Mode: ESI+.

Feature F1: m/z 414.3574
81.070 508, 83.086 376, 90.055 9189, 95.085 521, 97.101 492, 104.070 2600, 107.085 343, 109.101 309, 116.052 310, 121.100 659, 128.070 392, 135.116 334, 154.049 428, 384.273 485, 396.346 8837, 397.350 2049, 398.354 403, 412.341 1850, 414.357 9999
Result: The ion is C24H48NO4+. Estimated probability 1.00. tR 15.8 min.
Peak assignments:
81.070 C6H9+
83.086 C6H11+
90.055 C3H8NO2+
95.085 C7H11+
97.101 C7H13+
104.070 C4H10NO2+
121.100 C9H13+
128.070 C6H10NO2+
396.346 C24H46NO3+
414.357 precursor

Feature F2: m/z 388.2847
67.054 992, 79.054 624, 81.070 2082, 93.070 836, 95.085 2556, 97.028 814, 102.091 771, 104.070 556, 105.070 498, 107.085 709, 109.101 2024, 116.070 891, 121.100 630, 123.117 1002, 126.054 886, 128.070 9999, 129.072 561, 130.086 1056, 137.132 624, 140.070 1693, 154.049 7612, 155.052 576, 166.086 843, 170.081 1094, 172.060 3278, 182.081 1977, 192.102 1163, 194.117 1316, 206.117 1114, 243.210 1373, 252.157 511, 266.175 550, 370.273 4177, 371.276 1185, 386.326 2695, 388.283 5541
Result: Likely formula C24H37NO3 ([M+H]+, ion C24H38NO3+). Estimated probability 0.88. tR 15.8 min.
Peak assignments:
67.054 C5H7+
79.054 C6H7+
81.070 C6H9+
93.070 C7H9+
95.085 C7H11+
97.028 C5H5O2+
102.091 C5H12NO+
104.070 C4H10NO2+
105.070 C8H9+
107.085 C8H11+
109.101 C8H13+
116.070 C5H10NO2+
121.100 C9H13+
123.117 C9H15+
126.054 C6H8NO2+
128.070 C6H10NO2+
130.086 C6H12NO2+
137.132 C10H17+
140.070 C7H10NO2+
154.049 C7H8NO3+
166.086 C9H12NO2+
170.081 C8H12NO3+
182.081 C9H12NO3+
192.102 C11H14NO2+
194.117 C11H16NO2+
206.117 C12H16NO2+
243.210 C18H27+
266.175 C15H24NO3+
370.273 C24H36NO2+
388.283 precursor

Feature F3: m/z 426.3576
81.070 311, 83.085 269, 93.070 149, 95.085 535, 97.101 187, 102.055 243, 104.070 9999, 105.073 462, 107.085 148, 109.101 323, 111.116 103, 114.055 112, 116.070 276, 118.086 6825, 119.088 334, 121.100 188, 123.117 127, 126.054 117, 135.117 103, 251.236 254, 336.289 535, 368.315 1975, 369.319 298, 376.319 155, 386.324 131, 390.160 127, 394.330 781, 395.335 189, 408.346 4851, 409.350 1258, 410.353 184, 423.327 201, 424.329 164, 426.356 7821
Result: The ion is C25H48NO4+. Estimated probability 0.98. tR 15.8 min.
Peak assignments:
95.085 C7H11+
104.070 C4H10NO2+
118.086 C5H12NO2+
336.289 C21H38NO2+
368.315 C22H42NO3+
394.330 C24H44NO3+
408.346 C25H46NO3+
426.356 precursor

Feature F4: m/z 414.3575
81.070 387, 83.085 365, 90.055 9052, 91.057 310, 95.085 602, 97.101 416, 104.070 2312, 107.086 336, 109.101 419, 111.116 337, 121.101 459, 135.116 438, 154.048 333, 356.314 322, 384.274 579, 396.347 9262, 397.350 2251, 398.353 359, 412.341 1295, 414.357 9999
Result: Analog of Ala-C21:0 (CCCCCCCCCCCCCCCCCCCCC(=O)NC(C)C(=O)O); mass difference +15.9949, +O. 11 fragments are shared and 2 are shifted. Ion C24H48NO4+, neutral C24H47NO4. The link is tentative. tR 15.8 min.
Peak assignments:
81.070 C6H9+
83.085 C6H11+
90.055 C3H8NO2+
95.085 C7H11+
97.101 C7H13+
107.086 C8H11+
109.101 C8H13+
111.116 C8H15+
121.101 C9H13+
135.116 C10H15+
396.347 C24H46NO3+
414.357 precursor

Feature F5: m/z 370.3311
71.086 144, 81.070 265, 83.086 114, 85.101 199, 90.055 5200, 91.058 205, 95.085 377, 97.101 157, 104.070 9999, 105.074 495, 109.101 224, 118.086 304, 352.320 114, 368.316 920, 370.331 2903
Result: The ion is C22H44NO3+. Estimated probability 1.00. tR 15.8 min.
Peak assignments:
90.055 C3H8NO2+
104.070 C4H10NO2+
370.331 precursor

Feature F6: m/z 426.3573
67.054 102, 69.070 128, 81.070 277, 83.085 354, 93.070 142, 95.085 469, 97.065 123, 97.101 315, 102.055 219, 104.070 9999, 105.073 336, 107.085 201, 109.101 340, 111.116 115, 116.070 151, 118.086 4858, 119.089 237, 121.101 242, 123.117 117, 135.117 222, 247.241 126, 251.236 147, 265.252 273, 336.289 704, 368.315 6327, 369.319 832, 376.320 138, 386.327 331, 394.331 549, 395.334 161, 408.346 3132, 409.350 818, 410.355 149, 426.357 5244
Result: The ion is C25H48NO4+. Estimated probability 0.98. tR 15.8 min.
Peak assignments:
95.085 C7H11+
104.070 C4H10NO2+
118.086 C5H12NO2+
336.289 C21H38NO2+
368.315 C22H42NO3+
394.331 C24H44NO3+
408.346 C25H46NO3+
426.357 precursor

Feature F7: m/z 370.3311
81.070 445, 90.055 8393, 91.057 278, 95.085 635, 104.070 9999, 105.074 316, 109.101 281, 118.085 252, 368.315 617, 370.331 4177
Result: The ion is C22H44NO3+. Estimated probability 1.00. tR 15.9 min.
Peak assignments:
81.070 C6H9+
90.055 C3H8NO2+
95.085 C7H11+
104.070 C4H10NO2+
370.331 precursor

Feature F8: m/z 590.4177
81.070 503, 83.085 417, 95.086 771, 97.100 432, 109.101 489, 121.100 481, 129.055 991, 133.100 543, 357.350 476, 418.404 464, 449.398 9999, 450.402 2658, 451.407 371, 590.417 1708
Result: The ion is C31H61NO7P+. Class: Glycerophospholipids. Estimated probability 0.95. tR 15.9 min.
Peak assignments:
81.070 C6H9+
83.085 C6H11+
95.086 C7H11+
97.100 C7H13+
109.101 C8H13+
121.100 C9H13+
129.055 C6H9O3+
133.100 C10H13+
357.350 C26H45+
418.404 C28H52NO+
449.398 C29H53O3+
590.417 precursor

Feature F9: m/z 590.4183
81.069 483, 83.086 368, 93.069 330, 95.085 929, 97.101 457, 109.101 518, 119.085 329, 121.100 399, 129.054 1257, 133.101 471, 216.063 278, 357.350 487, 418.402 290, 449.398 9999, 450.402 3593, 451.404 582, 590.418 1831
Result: The ion is C31H61NO7P+. Class: Glycerophospholipids. Estimated probability 0.95. tR 15.9 min.
Peak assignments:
81.069 C6H9+
95.085 C7H11+
97.101 C7H13+
109.101 C8H13+
129.054 C6H9O3+
133.101 C10H13+
357.350 C26H45+
449.398 C29H53O3+
590.418 precursor

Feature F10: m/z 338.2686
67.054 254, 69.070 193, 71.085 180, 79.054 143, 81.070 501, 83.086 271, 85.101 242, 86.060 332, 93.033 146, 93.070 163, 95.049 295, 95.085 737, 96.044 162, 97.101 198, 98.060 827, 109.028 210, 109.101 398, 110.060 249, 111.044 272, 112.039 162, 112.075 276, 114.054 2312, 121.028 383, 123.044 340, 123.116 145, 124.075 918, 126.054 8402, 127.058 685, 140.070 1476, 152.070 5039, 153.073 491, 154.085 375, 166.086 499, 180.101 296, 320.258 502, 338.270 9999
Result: [M+H]+ of C20H35NO3; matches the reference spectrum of CCCCCCCCCCCCCC(=O)c1c(O)c(C)n(C)c1O. Branching and double-bond position are not determined by this spectrum. tR 15.9 min.
Peak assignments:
67.054 C5H7+
69.070 C5H9+
71.085 C5H11+
79.054 C6H7+
81.070 C6H9+
83.086 C6H11+
85.101 C6H13+
86.060 C4H8NO+
93.033 C6H5O+
93.070 C7H9+
95.049 C6H7O+
95.085 C7H11+
96.044 C5H6NO+
97.101 C7H13+
98.060 C5H8NO+
109.028 C6H5O2+
109.101 C8H13+
110.060 C6H8NO+
111.044 C6H7O2+
112.039 C5H6NO2+
112.075 C6H10NO+
114.054 C5H8NO2+
121.028 C7H5O2+
123.044 C7H7O2+
123.116 C9H15+
124.075 C7H10NO+
126.054 C6H8NO2+
140.070 C7H10NO2+
152.070 C8H10NO2+
154.085 C8H12NO2+
166.086 C9H12NO2+
180.101 C10H14NO2+
320.258 C20H34NO2+
338.270 precursor

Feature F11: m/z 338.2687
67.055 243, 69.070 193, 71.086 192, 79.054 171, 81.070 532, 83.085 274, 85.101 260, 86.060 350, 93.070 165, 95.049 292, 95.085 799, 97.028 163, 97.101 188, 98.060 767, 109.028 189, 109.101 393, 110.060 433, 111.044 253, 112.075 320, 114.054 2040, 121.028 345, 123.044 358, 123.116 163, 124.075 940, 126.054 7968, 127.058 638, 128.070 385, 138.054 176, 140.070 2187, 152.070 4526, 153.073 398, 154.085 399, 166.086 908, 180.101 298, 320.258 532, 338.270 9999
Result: Level 2: C20H35NO3 | [M+H]+ | CCCCCCCCCCCCCC(=O)c1c(O)c(C)n(C)c1O Branching and double-bond position are not determined by this spectrum. tR 16.0 min.
Peak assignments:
67.055 C5H7+
69.070 C5H9+
71.086 C5H11+
79.054 C6H7+
81.070 C6H9+
83.085 C6H11+
85.101 C6H13+
86.060 C4H8NO+
93.070 C7H9+
95.049 C6H7O+
95.085 C7H11+
97.101 C7H13+
98.060 C5H8NO+
109.028 C6H5O2+
109.101 C8H13+
110.060 C6H8NO+
111.044 C6H7O2+
112.075 C6H10NO+
114.054 C5H8NO2+
121.028 C7H5O2+
123.044 C7H7O2+
123.116 C9H15+
124.075 C7H10NO+
126.054 C6H8NO2+
128.070 C6H10NO2+
140.070 C7H10NO2+
152.070 C8H10NO2+
154.085 C8H12NO2+
166.086 C9H12NO2+
180.101 C10H14NO2+
320.258 C20H34NO2+
338.270 precursor

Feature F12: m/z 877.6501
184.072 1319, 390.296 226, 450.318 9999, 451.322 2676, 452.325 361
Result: The ion is C48H90N2NaO10+. Class: Carboxylic acids and derivatives. Estimated probability 0.99. tR 16.0 min.
Peak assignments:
184.072 C10H11NNaO+
450.318 C24H45NNaO5+

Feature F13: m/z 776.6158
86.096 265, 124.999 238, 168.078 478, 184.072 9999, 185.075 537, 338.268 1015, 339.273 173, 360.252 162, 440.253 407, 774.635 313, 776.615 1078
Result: Fragments are those of a phosphatidylcholine. Mass fits PC 35:0, C43H86NO8P, as [M+H]+. tR 16.0 min.
Peak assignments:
168.078 C5H15NO3P+
184.072 C5H15NO4P+
338.268 C20H36NO3+
776.615 precursor

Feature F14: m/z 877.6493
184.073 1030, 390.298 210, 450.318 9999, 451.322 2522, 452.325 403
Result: The ion is C48H90N2NaO10+. Class: Carboxylic acids and derivatives. Estimated probability 0.99. tR 16.0 min.
Peak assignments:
184.073 C10H11NNaO+
450.318 C24H45NNaO5+

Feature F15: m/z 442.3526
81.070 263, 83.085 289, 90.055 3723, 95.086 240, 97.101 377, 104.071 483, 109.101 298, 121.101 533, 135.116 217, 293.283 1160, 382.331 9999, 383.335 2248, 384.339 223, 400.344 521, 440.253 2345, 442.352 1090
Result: Likely formula C25H47NO5 ([M+H]+, ion C25H48NO5+). Class: Carboxylic acids and derivatives. Estimated probability 0.99. tR 16.1 min.
Possible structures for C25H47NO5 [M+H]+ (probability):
CCCCCCCCCCCCCCCCCC(CC(=O)NC(C)C(=O)O)OC(C)=O (in silico) 0.16
none of these 0.84
Peak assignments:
90.055 C3H8NO2+
104.071 C4H10NO2+
121.101 C9H13+
293.283 C20H37O+
382.331 C23H44NO3+
400.344 C23H46NO4+
442.352 precursor

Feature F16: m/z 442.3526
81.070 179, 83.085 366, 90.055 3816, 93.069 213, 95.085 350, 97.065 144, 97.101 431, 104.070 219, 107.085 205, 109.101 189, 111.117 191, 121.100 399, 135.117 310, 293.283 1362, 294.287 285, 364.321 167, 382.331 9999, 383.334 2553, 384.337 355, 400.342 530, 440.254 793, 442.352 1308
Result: Likely formula C25H47NO5 ([M+H]+, ion C25H48NO5+). Class: Carboxylic acids and derivatives. Estimated probability 0.99. tR 16.1 min.
Possible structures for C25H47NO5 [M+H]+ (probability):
CCCCCCCCCCCCCCCCCC(CC(=O)NC(C)C(=O)O)OC(C)=O (in silico) 0.16
none of these 0.84
Peak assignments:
90.055 C3H8NO2+
97.101 C7H13+
293.283 C20H37O+
382.331 C23H44NO3+
400.342 C23H46NO4+
442.352 precursor

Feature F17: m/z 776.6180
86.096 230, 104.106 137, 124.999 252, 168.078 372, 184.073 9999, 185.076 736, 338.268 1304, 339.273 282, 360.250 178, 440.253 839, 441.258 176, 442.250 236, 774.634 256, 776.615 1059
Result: [M+H]+ of PC 35:0, C43H86NO8P (rule-based lipid annotation). Sum composition; the individual chains are not resolved. tR 16.1 min.
Peak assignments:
184.073 C5H15NO4P+
338.268 C20H36NO3+
776.615 precursor

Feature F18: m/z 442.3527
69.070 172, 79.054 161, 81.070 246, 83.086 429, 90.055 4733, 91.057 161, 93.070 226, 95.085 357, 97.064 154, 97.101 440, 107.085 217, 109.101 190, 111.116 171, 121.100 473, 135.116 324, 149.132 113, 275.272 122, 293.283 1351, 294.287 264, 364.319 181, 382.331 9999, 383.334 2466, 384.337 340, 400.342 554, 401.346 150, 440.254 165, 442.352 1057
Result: Likely formula C25H47NO5 ([M+H]+, ion C25H48NO5+). Class: Carboxylic acids and derivatives. Estimated probability 0.99. tR 16.1 min.
Possible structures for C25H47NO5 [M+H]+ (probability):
CCCCCCCCCCCCCCCCCC(CC(=O)NC(C)C(=O)O)OC(C)=O (in silico) 0.16
none of these 0.84
Peak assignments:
83.086 C6H11+
90.055 C3H8NO2+
97.101 C7H13+
121.100 C9H13+
293.283 C20H37O+
382.331 C23H44NO3+
400.342 C23H46NO4+
442.352 precursor

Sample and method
Source: Melophlus (sponge)
Study design: Marine sponges of many genera from several tropical locations were profiled by LC-MS/MS to study bromotyrosine alkaloids and their link to the microbiome. The design is observational, comparing sponge genera, with technical replicate injections per specimen.
Run details: setting: Guam; material: frozen sponge tissue; method: C18 reversed phase, positive ESI, Bruker ImpactII Qq-TOF; extract: dichloromethane-methanol (1:1)
Title: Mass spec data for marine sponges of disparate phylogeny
